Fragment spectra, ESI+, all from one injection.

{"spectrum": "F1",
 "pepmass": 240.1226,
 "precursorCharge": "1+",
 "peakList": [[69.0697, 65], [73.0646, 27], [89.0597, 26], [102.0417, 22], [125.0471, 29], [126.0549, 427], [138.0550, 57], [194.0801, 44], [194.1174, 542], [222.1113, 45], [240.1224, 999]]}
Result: Likely formula C12H17NO4 ([M+H]+, ion C12H18NO4+). Confidence 0.99. Retention 3.8 min.
Annotated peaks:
69.0697 C5H9+
73.0646 C4H9O+
89.0597 C4H9O2+
126.0549 C6H8NO2+
138.0550 C7H8NO2+
194.0801 C10H12NO3+ (C2H6O lost)
194.1174 C11H16NO2+ (CH2O2 lost)
222.1113 C12H16NO3+ (H2O lost)
240.1224 C12H18NO4+ (precursor)
Structure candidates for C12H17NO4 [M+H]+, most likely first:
Cc1c(O)c(=O)ccn1C(CC(C)C)C(=O)O (0.14)
Cc1cc(O)cc(=O)n1C(CC(C)C)C(=O)O (0.10)
CCC(C)C(C(=O)O)n1ccc(=O)c(O)c1C (0.04)
not listed (0.72)

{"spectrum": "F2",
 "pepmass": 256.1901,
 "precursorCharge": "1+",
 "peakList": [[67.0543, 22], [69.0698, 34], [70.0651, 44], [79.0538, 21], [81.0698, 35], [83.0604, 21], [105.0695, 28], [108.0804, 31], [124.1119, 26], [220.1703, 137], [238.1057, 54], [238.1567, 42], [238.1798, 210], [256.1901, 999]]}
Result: Likely formula C14H25NO3 ([M+H]+, ion C14H26NO3+). Confidence 0.79. Retention 3.8 min.
Annotated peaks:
67.0543 C5H7+
69.0698 C5H9+
70.0651 C4H8N+
79.0538 C6H7+
81.0698 C6H9+
105.0695 C8H9+
108.0804 C7H10N+
124.1119 C8H14N+
220.1703 C14H22NO+ (2 H2O lost)
238.1567 C14H22O3+•
238.1798 C14H24NO2+ (H2O lost)
256.1901 C14H26NO3+ (precursor)

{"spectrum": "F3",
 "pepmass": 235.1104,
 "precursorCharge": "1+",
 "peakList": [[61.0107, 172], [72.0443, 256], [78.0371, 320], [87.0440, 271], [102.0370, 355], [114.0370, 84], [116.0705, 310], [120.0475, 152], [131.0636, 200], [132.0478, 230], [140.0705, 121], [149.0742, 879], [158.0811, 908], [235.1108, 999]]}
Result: Likely formula C9H18N2O3S ([M+H]+, ion C9H19N2O3S+). Confidence 0.95. Retention 3.8 min.
Annotated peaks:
61.0107 C2H5S+
72.0443 C3H6NO+
78.0371 C2H8NS+
87.0440 C4H7O2+
102.0370 C4H8NS+
114.0370 C5H8NS+
116.0705 C5H10NO2+
120.0475 C4H10NOS+
131.0636 C5H11N2S+
132.0478 C5H10NOS+
140.0705 C7H10NO2+ (C2H9NOS lost)
149.0742 C5H13N2OS+ (C4H6O2 lost)
158.0811 C7H12NO3+ (C2H7NS lost)
235.1108 C9H19N2O3S+ (precursor)
Structure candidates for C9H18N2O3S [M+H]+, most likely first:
CC(O)CC(=O)NCCC(=O)NCCS (in silico) (0.13)
not listed (0.87)

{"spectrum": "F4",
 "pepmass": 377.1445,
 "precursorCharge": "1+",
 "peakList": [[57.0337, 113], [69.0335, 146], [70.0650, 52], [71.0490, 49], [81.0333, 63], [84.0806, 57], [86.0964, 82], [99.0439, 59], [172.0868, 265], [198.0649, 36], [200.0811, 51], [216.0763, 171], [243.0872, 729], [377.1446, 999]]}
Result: [M+H]+ of Riboflavin (C17H20N4O6); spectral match. Cc1cc2nc3c(O)nc(=O)nc-3n(CC(O)C(O)C(O)CO)c2cc1C. Retention 3.8 min.
Annotated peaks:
57.0337 C3H5O+
69.0335 C4H5O+
71.0490 C4H7O+
81.0333 C5H5O+
99.0439 C5H7O2+
172.0868 C10H10N3+
200.0811 C11H10N3O+
216.0763 C11H10N3O2+
243.0872 C12H11N4O2+
377.1446 C17H21N4O6+ (precursor)

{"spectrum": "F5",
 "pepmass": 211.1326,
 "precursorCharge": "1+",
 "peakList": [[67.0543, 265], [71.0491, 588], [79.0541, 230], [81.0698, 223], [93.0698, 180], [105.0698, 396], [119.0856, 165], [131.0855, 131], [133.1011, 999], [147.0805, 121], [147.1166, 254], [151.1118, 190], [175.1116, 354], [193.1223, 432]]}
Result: Composition C12H19O3+; not identified further. Confidence 1.00. Retention 3.8 min.
Annotated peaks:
67.0543 C5H7+
71.0491 C4H7O+
79.0541 C6H7+
81.0698 C6H9+
93.0698 C7H9+
105.0698 C8H9+
119.0856 C9H11+ (C3H8O3 lost)
131.0855 C10H11+ (C2H8O3 lost)
133.1011 C10H13+ (C2H6O3 lost)
147.0805 C10H11O+ (C2H8O2 lost)
147.1166 C11H15+ (CH2O2 + H2O lost)
151.1118 C10H15O+ (C2H4O2 lost)
175.1116 C12H15O+ (2 H2O lost)
193.1223 C12H17O2+ (H2O lost)

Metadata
Organism or sample type: Mus musculus
MS platform: Q Exactive
Material: feces
Genotype: heterozygous Baat knockout
Extract: 70% methanol
Study: BAAT knockout mouse metabolome
